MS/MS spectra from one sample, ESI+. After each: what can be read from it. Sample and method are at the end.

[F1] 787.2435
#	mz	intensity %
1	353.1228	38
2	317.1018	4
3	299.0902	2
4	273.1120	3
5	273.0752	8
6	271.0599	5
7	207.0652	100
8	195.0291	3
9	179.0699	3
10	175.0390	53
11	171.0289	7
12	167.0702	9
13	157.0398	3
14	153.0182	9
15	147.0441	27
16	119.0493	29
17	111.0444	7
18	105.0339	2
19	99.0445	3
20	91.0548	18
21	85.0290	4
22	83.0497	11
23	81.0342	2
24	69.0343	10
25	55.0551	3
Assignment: Composition C38H43O18+; not identified further. Likely class: Flavonoids. Confidence 0.97. Collision energy 27.5.
Peak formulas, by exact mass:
- 353.1228 C17H21O8+
- 273.0752 C15H13O5+
- 271.0599 C15H11O5+
- 207.0652 C11H11O4+
- 175.0390 C10H7O3+
- 171.0289 C7H7O5+
- 167.0702 C9H11O3+
- 153.0182 C7H5O4+
- 147.0441 C9H7O2+
- 119.0493 C8H7O+
- 111.0444 C6H7O2+
- 91.0548 C7H7+
- 83.0497 C5H7O+
- 69.0343 C4H5O+

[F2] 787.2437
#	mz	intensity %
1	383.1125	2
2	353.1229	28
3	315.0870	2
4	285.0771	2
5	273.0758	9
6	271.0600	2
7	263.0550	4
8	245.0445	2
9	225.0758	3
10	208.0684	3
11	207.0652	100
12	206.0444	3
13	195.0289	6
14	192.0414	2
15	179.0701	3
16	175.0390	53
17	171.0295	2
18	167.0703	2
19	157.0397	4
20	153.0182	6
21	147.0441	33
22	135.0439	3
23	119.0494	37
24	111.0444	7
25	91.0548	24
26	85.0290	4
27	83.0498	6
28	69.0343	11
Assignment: Composition C38H43O18+; not identified further. Confidence 0.97. Collision energy 27.5.
Peak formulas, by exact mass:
- 353.1229 C17H21O8+
- 273.0758 C15H13O5+
- 263.0550 C13H11O6+
- 207.0652 C11H11O4+
- 195.0289 C9H7O5+
- 175.0390 C10H7O3+
- 153.0182 C7H5O4+
- 147.0441 C9H7O2+
- 119.0494 C8H7O+
- 111.0444 C6H7O2+
- 91.0548 C7H7+
- 85.0290 C4H5O2+
- 83.0498 C5H7O+
- 69.0343 C4H5O+

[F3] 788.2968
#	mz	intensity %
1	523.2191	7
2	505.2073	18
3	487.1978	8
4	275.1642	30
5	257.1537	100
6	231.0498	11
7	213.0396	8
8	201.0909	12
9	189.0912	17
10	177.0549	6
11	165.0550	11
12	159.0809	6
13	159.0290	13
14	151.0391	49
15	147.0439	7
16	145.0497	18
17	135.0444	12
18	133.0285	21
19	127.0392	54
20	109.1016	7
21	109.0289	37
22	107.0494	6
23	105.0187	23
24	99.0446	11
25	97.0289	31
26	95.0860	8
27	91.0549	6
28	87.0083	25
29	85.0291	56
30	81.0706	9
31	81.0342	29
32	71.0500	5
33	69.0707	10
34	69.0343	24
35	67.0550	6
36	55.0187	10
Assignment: Composition C35H50NO19+; not identified further. Confidence 0.91. Collision energy 27.5.
Peak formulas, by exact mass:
- 523.2191 C26H35O11+
- 505.2073 C26H33O10+
- 487.1978 C26H31O9+
- 275.1642 C17H23O3+
- 257.1537 C17H21O2+
- 231.0498 C9H11O7+
- 213.0396 C9H9O6+
- 201.0909 C13H13O2+
- 189.0912 C12H13O2+
- 177.0549 C10H9O3+
- 165.0550 C9H9O3+
- 159.0809 C11H11O+
- 159.0290 C6H7O5+
- 151.0391 C8H7O3+
- 147.0439 C9H7O2+
- 145.0497 C6H9O4+
- 135.0444 C8H7O2+
- 133.0285 C8H5O2+
- 127.0392 C6H7O3+
- 109.1016 C8H13+
- 109.0289 C6H5O2+
- 107.0494 C7H7O+
- 105.0187 C3H5O4+
- 99.0446 C5H7O2+
- 97.0289 C5H5O2+
- 95.0860 C7H11+
- 91.0549 C7H7+
- 87.0083 C3H3O3+
- 85.0291 C4H5O2+
- 81.0706 C6H9+
- 81.0342 C5H5O+
- 71.0500 C4H7O+
- 69.0707 C5H9+
- 69.0343 C4H5O+
- 67.0550 C5H7+
- 55.0187 C3H3O+

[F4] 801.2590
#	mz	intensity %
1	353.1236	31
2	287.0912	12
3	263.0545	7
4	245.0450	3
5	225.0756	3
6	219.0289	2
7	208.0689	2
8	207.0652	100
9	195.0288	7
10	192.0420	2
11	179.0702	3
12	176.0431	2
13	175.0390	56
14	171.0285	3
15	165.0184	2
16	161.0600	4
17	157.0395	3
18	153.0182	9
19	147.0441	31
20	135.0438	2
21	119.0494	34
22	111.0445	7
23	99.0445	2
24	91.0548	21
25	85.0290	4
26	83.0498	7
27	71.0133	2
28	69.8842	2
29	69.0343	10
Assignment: Composition C39H45O18+; not identified further. Confidence 0.93. Collision energy 27.5.
Peak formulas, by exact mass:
- 353.1236 C17H21O8+
- 287.0912 C16H15O5+
- 263.0545 C13H11O6+
- 207.0652 C11H11O4+
- 195.0288 C9H7O5+
- 175.0390 C10H7O3+
- 161.0600 C10H9O2+
- 153.0182 C7H5O4+
- 147.0441 C9H7O2+
- 119.0494 C8H7O+
- 111.0445 C6H7O2+
- 91.0548 C7H7+
- 85.0290 C4H5O2+
- 83.0498 C5H7O+
- 69.0343 C4H5O+

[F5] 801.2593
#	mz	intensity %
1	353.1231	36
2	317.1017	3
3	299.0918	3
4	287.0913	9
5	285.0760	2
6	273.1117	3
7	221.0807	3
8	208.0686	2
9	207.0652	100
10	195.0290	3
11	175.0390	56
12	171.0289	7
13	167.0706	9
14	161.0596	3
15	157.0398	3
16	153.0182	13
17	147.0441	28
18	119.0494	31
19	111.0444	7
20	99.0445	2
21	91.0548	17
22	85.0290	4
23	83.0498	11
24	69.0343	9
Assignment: Composition C39H45O18+; not identified further. Confidence 0.93. Collision energy 27.5.
Peak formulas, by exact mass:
- 353.1231 C17H21O8+
- 287.0913 C16H15O5+
- 207.0652 C11H11O4+
- 175.0390 C10H7O3+
- 171.0289 C7H7O5+
- 167.0706 C9H11O3+
- 153.0182 C7H5O4+
- 147.0441 C9H7O2+
- 119.0494 C8H7O+
- 111.0444 C6H7O2+
- 91.0548 C7H7+
- 83.0498 C5H7O+
- 69.0343 C4H5O+

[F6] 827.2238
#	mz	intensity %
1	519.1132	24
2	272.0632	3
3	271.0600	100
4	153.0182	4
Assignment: Likely formula C36H42O22 ([M+H]+, ion C36H43O22+). Likely class: Flavonoids. Confidence 0.96. Collision energy 27.5.
Ranked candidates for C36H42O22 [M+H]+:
- CC1OC(OC2C(Oc3cc(O)c4c(=O)cc(-c5ccc(OC6OC(COC(=O)CC(=O)O)C(O)C(O)C6O)cc5)oc4c3)OC(CO)C(O)C2O)C(O)C(O)C1O (in silico) (0.16)
- CC1OC(OC2C(OC3C(Oc4cc(O)c5c(=O)cc(-c6ccc(O)cc6)oc5c4)OC(COC(=O)CC(=O)O)C(O)C3O)OC(CO)C(O)C2O)C(O)C(O)C1O (in silico) (0.04)
- not listed (0.80)
Peak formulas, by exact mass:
- 519.1132 C24H23O13+
- 271.0600 C15H11O5+
- 153.0182 C7H5O4+

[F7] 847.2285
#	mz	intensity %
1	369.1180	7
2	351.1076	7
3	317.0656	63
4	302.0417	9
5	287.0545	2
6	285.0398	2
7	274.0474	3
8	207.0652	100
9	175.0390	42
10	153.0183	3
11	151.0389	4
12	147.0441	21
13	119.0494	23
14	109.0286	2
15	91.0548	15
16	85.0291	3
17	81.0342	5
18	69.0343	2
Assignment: Composition C39H43O21+; not identified further. Likely class: Flavonoids. Confidence 0.99. Collision energy 27.5.
Peak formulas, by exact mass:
- 369.1180 C17H21O9+
- 351.1076 C17H19O8+
- 317.0656 C16H13O7+
- 207.0652 C11H11O4+
- 175.0390 C10H7O3+
- 147.0441 C9H7O2+
- 119.0494 C8H7O+
- 91.0548 C7H7+
- 81.0342 C5H5O+

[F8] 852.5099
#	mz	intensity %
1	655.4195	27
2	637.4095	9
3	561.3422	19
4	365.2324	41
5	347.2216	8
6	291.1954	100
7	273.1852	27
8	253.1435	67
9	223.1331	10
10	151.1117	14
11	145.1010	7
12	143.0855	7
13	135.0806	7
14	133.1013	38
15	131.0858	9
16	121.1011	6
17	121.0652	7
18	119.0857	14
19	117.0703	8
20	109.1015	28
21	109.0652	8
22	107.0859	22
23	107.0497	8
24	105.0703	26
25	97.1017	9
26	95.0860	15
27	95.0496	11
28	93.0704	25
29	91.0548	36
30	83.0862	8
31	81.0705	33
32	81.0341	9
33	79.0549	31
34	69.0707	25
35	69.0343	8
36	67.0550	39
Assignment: Likely formula C45H70O14 ([M+NH4]+, ion C45H74NO14+). Confidence 0.90. Collision energy 27.5.
Peak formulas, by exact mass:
- 655.4195 C39H59O8+
- 561.3422 C32H49O8+
- 365.2324 C21H33O5+
- 347.2216 C21H31O4+
- 291.1954 C18H27O3+
- 273.1852 C18H25O2+
- 253.1435 C14H21O4+
- 223.1331 C13H19O3+
- 151.1117 C10H15O+
- 145.1010 C11H13+
- 143.0855 C11H11+
- 135.0806 C9H11O+
- 133.1013 C10H13+
- 131.0858 C10H11+
- 121.1011 C9H13+
- 121.0652 C8H9O+
- 119.0857 C9H11+
- 117.0703 C9H9+
- 109.1015 C8H13+
- 109.0652 C7H9O+
- 107.0859 C8H11+
- 107.0497 C7H7O+
- 105.0703 C8H9+
- 97.1017 C7H13+
- 95.0860 C7H11+
- 95.0496 C6H7O+
- 93.0704 C7H9+
- 91.0548 C7H7+
- 83.0862 C6H11+
- 81.0705 C6H9+
- 81.0341 C5H5O+
- 79.0549 C6H7+
- 69.0707 C5H9+
- 69.0343 C4H5O+
- 67.0550 C5H7+

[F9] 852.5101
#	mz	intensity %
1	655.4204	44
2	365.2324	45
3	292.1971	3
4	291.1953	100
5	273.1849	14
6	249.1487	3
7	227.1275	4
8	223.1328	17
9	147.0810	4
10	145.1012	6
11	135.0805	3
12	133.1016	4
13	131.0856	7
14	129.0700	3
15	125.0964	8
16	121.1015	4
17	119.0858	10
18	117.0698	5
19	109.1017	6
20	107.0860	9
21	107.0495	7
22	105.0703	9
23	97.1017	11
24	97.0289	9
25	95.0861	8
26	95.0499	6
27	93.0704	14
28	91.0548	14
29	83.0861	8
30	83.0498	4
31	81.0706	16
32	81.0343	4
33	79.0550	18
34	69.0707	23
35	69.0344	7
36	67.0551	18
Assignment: Likely formula C45H70O14 ([M+NH4]+, ion C45H74NO14+). Confidence 0.92. Collision energy 27.5.
Peak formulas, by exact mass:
- 655.4204 C39H59O8+
- 365.2324 C21H33O5+
- 291.1953 C18H27O3+
- 273.1849 C18H25O2+
- 227.1275 C12H19O4+
- 223.1328 C13H19O3+
- 145.1012 C11H13+
- 133.1016 C10H13+
- 131.0856 C10H11+
- 125.0964 C8H13O+
- 119.0858 C9H11+
- 117.0698 C9H9+
- 109.1017 C8H13+
- 107.0860 C8H11+
- 107.0495 C7H7O+
- 105.0703 C8H9+
- 97.1017 C7H13+
- 97.0289 C5H5O2+
- 95.0861 C7H11+
- 95.0499 C6H7O+
- 93.0704 C7H9+
- 91.0548 C7H7+
- 83.0861 C6H11+
- 83.0498 C5H7O+
- 81.0706 C6H9+
- 81.0343 C5H5O+
- 79.0550 C6H7+
- 69.0707 C5H9+
- 69.0344 C4H5O+
- 67.0551 C5H7+

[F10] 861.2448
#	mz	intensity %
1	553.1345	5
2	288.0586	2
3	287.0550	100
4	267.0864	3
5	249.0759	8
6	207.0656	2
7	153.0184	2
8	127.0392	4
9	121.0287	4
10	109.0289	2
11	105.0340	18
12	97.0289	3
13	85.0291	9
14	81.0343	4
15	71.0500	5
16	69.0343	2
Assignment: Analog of Kaempferol 3-O-neohesperidoside 7-O-glucoside (CC1OC(OC2C(Oc3c(-c4ccc(O)cc4)oc4cc(OC5OC(CO)C(O)C(O)C5O)cc(O)c4c3=O)OC(CO)C(O)C2O)C(O)C(O)C1O); mass difference +104.0262, +C7H4O. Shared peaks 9, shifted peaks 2. So [M+H]+ of C40H44O21. Treat the relationship as a lead only. Collision energy 27.5.
Peak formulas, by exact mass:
- 553.1345 C28H25O12+
- 287.0550 C15H11O6+
- 249.0759 C13H13O5+
- 153.0184 C7H5O4+
- 121.0287 C7H5O2+
- 97.0289 C5H5O2+
- 85.0291 C4H5O2+
- 71.0500 C4H7O+
- 69.0343 C4H5O+

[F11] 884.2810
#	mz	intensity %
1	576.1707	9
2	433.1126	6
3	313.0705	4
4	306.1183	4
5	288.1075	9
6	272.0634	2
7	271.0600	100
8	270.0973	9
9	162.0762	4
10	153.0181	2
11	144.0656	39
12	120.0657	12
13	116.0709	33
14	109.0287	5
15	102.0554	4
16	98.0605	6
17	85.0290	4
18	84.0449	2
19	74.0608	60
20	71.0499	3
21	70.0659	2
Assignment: Likely formula C39H49NO22 ([M+H]+, ion C39H50NO22+). Confidence 0.95. Collision energy 27.5.
Peak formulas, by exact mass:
- 576.1707 C27H30NO13+
- 433.1126 C21H21O10+
- 313.0705 C17H13O6+
- 306.1183 C12H20NO8+
- 288.1075 C12H18NO7+
- 271.0600 C15H11O5+
- 270.0973 C12H16NO6+
- 162.0762 C6H12NO4+
- 144.0656 C6H10NO3+
- 120.0657 C4H10NO3+
- 116.0709 C5H10NO2+
- 109.0287 C6H5O2+
- 102.0554 C4H8NO2+
- 98.0605 C5H8NO+
- 85.0290 C4H5O2+
- 74.0608 C3H8NO+

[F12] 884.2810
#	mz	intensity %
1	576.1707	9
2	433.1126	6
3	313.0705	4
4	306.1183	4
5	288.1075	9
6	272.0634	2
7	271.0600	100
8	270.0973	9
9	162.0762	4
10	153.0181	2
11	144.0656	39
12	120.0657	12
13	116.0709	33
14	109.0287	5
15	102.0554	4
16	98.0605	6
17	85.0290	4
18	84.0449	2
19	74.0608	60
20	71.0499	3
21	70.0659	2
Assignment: Likely formula C39H49NO22 ([M+H]+, ion C39H50NO22+). Confidence 0.95. Collision energy 27.5.
Peak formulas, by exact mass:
- 576.1707 C27H30NO13+
- 433.1126 C21H21O10+
- 313.0705 C17H13O6+
- 306.1183 C12H20NO8+
- 288.1075 C12H18NO7+
- 271.0600 C15H11O5+
- 270.0973 C12H16NO6+
- 162.0762 C6H12NO4+
- 144.0656 C6H10NO3+
- 120.0657 C4H10NO3+
- 116.0709 C5H10NO2+
- 109.0287 C6H5O2+
- 102.0554 C4H8NO2+
- 98.0605 C5H8NO+
- 85.0290 C4H5O2+
- 74.0608 C3H8NO+

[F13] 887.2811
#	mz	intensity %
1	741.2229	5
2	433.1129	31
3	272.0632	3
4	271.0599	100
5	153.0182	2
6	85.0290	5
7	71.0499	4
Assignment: Likely formula C39H50O23 ([M+H]+, ion C39H51O23+). Likely class: Flavonoids. Confidence 0.99. Collision energy 27.5.
Ranked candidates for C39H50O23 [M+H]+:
- CC1OC(OCC2OC(Oc3cc(O)c4c(=O)cc(-c5ccc(OC6OC(CO)C(O)C(O)C6O)cc5)oc4c3)C(OC3OC(C)C(O)C(O)C3O)C(O)C2O)C(O)C(O)C1O (in silico) (0.06)
- CC1OC(OCC2OC(Oc3ccc(-c4cc(=O)c5c(O)cc(OC6OC(CO)C(O)C(O)C6OC6OC(C)C(O)C(O)C6O)cc5o4)cc3)C(O)C(O)C2O)C(O)C(O)C1O (in silico) (0.05)
- CC1OC(OCC2OC(Oc3ccc(-c4cc(=O)c5c(O)cc(OC6OC(COC7OC(C)C(O)C(O)C7O)C(O)C(O)C6O)cc5o4)cc3)C(O)C(O)C2O)C(O)C(O)C1O (in silico) (0.04)
- not listed (0.85)
Peak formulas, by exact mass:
- 741.2229 C33H41O19+
- 433.1129 C21H21O10+
- 271.0599 C15H11O5+
- 85.0290 C4H5O2+
- 71.0499 C4H7O+

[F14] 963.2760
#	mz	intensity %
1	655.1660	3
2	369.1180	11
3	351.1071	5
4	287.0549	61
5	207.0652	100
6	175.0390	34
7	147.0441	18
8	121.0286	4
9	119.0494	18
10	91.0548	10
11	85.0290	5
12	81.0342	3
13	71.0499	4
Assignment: Composition C44H51O24+; not identified further. Likely class: Flavonoids. Confidence 1.00. Collision energy 27.5.
Peak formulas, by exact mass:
- 369.1180 C17H21O9+
- 351.1071 C17H19O8+
- 287.0549 C15H11O6+
- 207.0652 C11H11O4+
- 175.0390 C10H7O3+
- 147.0441 C9H7O2+
- 121.0286 C7H5O2+
- 119.0494 C8H7O+
- 91.0548 C7H7+
- 85.0290 C4H5O2+

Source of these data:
Organism listed for the study: Citrus trifoliata
MS platform: Q Exactive
Dataset: Reference metabolome of Citrus trifoliata, several tissues, redundant spectra removed
